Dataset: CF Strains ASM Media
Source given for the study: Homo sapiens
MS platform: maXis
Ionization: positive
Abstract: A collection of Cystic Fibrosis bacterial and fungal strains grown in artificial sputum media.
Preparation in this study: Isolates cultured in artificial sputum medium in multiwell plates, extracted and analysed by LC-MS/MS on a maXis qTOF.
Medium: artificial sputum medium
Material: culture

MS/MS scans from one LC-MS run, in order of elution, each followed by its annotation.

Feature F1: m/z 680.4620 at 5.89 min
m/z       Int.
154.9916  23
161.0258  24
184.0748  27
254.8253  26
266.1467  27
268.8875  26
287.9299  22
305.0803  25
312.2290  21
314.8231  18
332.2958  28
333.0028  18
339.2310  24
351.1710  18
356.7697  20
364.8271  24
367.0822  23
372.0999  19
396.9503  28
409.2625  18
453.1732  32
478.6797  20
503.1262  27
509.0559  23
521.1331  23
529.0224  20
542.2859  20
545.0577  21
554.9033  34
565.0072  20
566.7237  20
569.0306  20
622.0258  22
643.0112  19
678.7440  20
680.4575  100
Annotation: [M+H]+ of PC O-30:6, C38H66NO7P (rule-based lipid annotation).
Fragment ions: 680.4575 C38H67NO7P+ precursor; 351.1710 C19H28O4P+; 332.2958 C22H38NO+; 312.2290 C14H35NO4P+

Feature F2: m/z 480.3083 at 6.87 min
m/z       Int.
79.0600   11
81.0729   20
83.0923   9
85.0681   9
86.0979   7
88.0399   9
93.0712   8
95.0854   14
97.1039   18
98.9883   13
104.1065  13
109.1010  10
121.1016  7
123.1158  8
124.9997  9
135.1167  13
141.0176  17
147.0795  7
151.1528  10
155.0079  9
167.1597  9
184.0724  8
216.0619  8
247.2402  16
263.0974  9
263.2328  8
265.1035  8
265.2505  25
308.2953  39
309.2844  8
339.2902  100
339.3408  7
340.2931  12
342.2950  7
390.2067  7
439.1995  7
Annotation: Ion formula C23H47NO7P+; adduct and structure open. Likely class: Glycerophospholipids. Confidence 1.00.
Fragment ions: 339.2902 C21H39O3+; 308.2953 C20H38NO+; 265.2505 C18H33O+; 247.2402 C18H31+; 216.0619 C5H15NO6P+; 184.0724 C5H15NO4P+; 147.0795 C10H11O+; 141.0176 C6H5O4+; 135.1167 C10H15+; 124.9997 C2H6O4P+; 123.1158 C9H15+; 121.1016 C9H13+; 109.1010 C8H13+; 104.1065 C5H14NO+; 95.0854 C7H11+; 93.0712 C7H9+; 88.0399 C3H6NO2+

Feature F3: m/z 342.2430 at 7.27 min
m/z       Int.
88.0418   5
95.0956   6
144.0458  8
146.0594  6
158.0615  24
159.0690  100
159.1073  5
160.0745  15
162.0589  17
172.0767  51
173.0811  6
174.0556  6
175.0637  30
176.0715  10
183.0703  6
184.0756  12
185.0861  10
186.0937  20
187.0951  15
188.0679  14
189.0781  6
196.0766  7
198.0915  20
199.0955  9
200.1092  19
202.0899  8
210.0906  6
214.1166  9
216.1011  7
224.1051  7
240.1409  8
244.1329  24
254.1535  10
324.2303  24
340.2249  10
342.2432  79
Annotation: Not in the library, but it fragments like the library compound (CCCCCC=CCc1c(C)c(O)c2ccccc2[n+]1[O-]) offset by +56.0626 = +C4H8. Formula C22H31NO2, [M+H]+. The scaffold is a hypothesis.
Fragment ions: 342.2432 C22H32NO2+ precursor; 324.2303 C22H30NO+ (loss of H2O); 254.1535 C17H20NO+ (loss of C5H12O); 244.1329 C15H18NO2+ (loss of C7H14); 216.1011 C13H14NO2+; 198.0915 C13H12NO+; 184.0756 C12H10NO+; 176.0715 C10H10NO2+; 174.0556 C10H8NO2+; 172.0767 C11H10NO+; 146.0594 C9H8NO+

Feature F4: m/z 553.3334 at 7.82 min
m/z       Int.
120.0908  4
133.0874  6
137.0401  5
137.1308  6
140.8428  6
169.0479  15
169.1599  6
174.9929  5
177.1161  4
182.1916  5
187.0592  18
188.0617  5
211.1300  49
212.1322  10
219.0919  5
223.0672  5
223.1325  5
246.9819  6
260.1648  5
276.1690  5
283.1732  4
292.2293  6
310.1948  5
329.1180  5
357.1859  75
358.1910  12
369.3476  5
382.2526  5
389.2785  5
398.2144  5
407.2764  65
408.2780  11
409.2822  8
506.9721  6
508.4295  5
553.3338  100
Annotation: C28H50NaO9+; most likely C28H50O9 as [M+Na]+. No structure assigned. Likely class: Fatty Acyls. Confidence 0.94.
Fragment ions: 553.3338 C28H50NaO9+ precursor; 407.2764 C22H40NaO5+; 357.1859 C16H30NaO7+; 329.1180 C13H22NaO8+; 283.1732 C12H27O7+; 223.1325 C13H19O3+; 211.1300 C10H20NaO3+; 169.1599 C11H21O+; 169.0479 C6H10NaO4+
Ranked candidates for C28H50O9 [M+Na]+: CCCCCCC=CCC(CC(=O)OC(CCCCCCC)CC(=O)O)OC1OC(C)C(O)C(O)C1O: 0.12; CCCCCCCC=CC(CC(=O)O)OC(=O)CC(CCCCCCC)OC1OC(C)C(O)C(O)C1O (in silico): 0.11; something else: 0.77

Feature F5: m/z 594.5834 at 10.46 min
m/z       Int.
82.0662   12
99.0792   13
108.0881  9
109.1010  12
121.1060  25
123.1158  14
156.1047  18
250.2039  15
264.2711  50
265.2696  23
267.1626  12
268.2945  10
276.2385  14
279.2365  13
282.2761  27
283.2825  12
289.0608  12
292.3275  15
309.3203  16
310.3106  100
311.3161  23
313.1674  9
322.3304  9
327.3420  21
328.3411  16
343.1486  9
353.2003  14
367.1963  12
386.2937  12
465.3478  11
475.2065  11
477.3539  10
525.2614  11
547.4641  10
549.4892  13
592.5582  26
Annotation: ceramide; Cer 18:1;O2/20:0; C38H75NO3; [M+H]+.
Fragment ions: 310.3106 C20H40NO+; 123.1158 C9H15+; 109.1010 C8H13+; 99.0792 C6H11O+; 82.0662 C5H8N+

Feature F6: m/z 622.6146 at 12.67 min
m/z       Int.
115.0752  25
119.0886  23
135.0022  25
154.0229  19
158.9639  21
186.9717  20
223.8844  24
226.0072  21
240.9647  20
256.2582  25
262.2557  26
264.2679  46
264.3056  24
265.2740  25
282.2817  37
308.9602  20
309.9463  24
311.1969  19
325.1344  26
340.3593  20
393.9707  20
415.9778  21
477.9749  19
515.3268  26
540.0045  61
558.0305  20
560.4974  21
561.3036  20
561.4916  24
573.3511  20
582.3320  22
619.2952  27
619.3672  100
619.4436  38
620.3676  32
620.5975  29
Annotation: [M+H]+ of Cer 40:1;O2, C40H79NO3 (rule-based lipid annotation).
Fragment ions: 340.3593 C22H46NO+; 282.2817 C18H36NO+; 264.2679 C18H34N+; 115.0752 C6H11O2+
